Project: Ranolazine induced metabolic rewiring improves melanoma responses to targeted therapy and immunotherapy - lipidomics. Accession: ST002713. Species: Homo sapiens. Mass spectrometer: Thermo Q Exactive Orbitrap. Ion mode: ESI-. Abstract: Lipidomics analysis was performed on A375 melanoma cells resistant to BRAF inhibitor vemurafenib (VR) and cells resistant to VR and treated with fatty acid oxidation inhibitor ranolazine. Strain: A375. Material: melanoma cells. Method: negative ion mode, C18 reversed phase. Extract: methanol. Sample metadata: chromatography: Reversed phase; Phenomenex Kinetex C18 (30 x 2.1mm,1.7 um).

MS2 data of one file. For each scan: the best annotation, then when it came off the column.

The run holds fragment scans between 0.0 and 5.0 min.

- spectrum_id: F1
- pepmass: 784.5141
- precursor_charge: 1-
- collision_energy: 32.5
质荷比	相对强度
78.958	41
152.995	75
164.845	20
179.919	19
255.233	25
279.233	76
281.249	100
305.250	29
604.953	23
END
Likely formula C42H76NO10P ([M-H]-, ion C42H75NO10P-). Class: Glycerophospholipids. Retention 2.95 min.
Peak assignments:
  152.995 = C3H6O5P-
  255.233 = C16H31O2-
  279.233 = C18H31O2-
  281.249 = C18H33O2-

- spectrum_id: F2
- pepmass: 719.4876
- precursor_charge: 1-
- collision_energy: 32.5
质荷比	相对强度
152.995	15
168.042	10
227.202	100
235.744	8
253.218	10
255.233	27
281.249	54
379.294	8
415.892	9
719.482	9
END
[M-H]- of PG 14:0_18:1, C38H73O10P (rule-based lipid annotation). Retention 2.92 min.
Peak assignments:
  152.995 = C3H6O5P-
  168.042 = C8H8O4-•
  227.202 = C14H27O2-
  253.218 = C16H29O2-
  255.233 = C16H31O2-
  281.249 = C18H33O2-
  719.482 = C38H72O10P- precursor

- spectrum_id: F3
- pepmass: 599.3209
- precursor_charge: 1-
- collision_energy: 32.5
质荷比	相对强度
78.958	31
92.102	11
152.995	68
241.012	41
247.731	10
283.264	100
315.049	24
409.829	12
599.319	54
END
[M-H]- of LPI 18:0, C27H53O12P (rule-based lipid annotation). Retention 2.18 min.
Peak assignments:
  152.995 = C3H6O5P-
  241.012 = C6H10O8P-
  283.264 = C18H35O2-
  315.049 = C9H16O10P-
  599.319 = C27H52O12P- precursor

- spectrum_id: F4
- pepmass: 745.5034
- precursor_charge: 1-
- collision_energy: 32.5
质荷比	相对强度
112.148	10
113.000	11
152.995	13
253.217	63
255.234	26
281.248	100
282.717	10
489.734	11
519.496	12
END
Level 3: PG 16:1_18:1 | C40H75O10P | [M-H]-. Double-bond positions are not determined. Retention 2.93 min.
Peak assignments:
  152.995 = C3H6O5P-
  253.217 = C16H29O2-
  255.234 = C16H31O2-
  281.248 = C18H33O2-

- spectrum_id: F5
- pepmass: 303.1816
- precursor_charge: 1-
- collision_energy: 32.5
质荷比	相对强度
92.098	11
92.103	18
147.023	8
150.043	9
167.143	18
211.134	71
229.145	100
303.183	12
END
Ion formula C15H27O6-; adduct and structure open. Retention 2.30 min.
Peak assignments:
  167.143 = C11H19O-
  211.134 = C12H19O3- loss of C3H8O3
  229.145 = C12H21O4- loss of C3H6O2
  303.183 = C15H27O6- precursor

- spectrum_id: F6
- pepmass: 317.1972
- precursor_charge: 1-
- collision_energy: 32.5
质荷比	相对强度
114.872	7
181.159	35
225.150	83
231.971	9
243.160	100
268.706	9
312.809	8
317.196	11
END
Ion formula C16H29O6-; adduct and structure open. Retention 2.29 min.
Peak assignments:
  181.159 = C12H21O-
  225.150 = C13H21O3- loss of C3H8O3
  243.160 = C13H23O4- loss of C3H6O2
  317.196 = C16H29O6- precursor

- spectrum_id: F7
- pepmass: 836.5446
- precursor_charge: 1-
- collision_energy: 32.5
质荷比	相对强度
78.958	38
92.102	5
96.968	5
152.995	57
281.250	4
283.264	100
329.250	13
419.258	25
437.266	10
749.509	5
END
PS 18:0_22:5, C46H80NO10P, [M-H]-; phosphatidylserine by its class-specific fragments. Double-bond positions are not determined. Retention 3.03 min.
Peak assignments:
  152.995 = C3H6O5P-
  283.264 = C18H35O2-
  329.250 = C22H33O2-
  437.266 = C21H42O7P-

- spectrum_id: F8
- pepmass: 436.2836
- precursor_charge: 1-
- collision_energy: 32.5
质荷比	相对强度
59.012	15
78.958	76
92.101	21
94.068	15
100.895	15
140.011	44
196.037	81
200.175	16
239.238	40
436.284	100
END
Ion formula C21H43NO6P-; adduct and structure open. Class: Glycerophospholipids. Retention 2.35 min.
Peak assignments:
  140.011 = C2H7NO4P-
  196.037 = C5H11NO5P-
  239.238 = C16H31O-
  436.284 = C21H43NO6P- precursor

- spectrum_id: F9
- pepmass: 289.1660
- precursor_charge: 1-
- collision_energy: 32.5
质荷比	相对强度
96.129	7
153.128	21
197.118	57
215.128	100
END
Ion formula C14H25O6-; adduct and structure open. Retention 2.31 min.
Peak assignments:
  153.128 = C10H17O-
  197.118 = C11H17O3- loss of C3H8O3
  215.128 = C11H19O4- loss of C3H6O2

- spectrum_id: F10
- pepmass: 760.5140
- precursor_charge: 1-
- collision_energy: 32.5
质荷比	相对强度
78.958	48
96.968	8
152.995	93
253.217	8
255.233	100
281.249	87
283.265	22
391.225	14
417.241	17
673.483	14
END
PS 16:0_18:1, C40H76NO10P, [M-H]-; phosphatidylserine by its class-specific fragments. Retention 2.97 min.
Peak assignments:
  152.995 = C3H6O5P-
  253.217 = C16H29O2-
  255.233 = C16H31O2-
  281.249 = C18H33O2-
  283.265 = C18H35O2-
  391.225 = C19H36O6P-
  417.241 = C21H38O6P-
  673.483 = C37H70O8P- loss of C3H5NO2
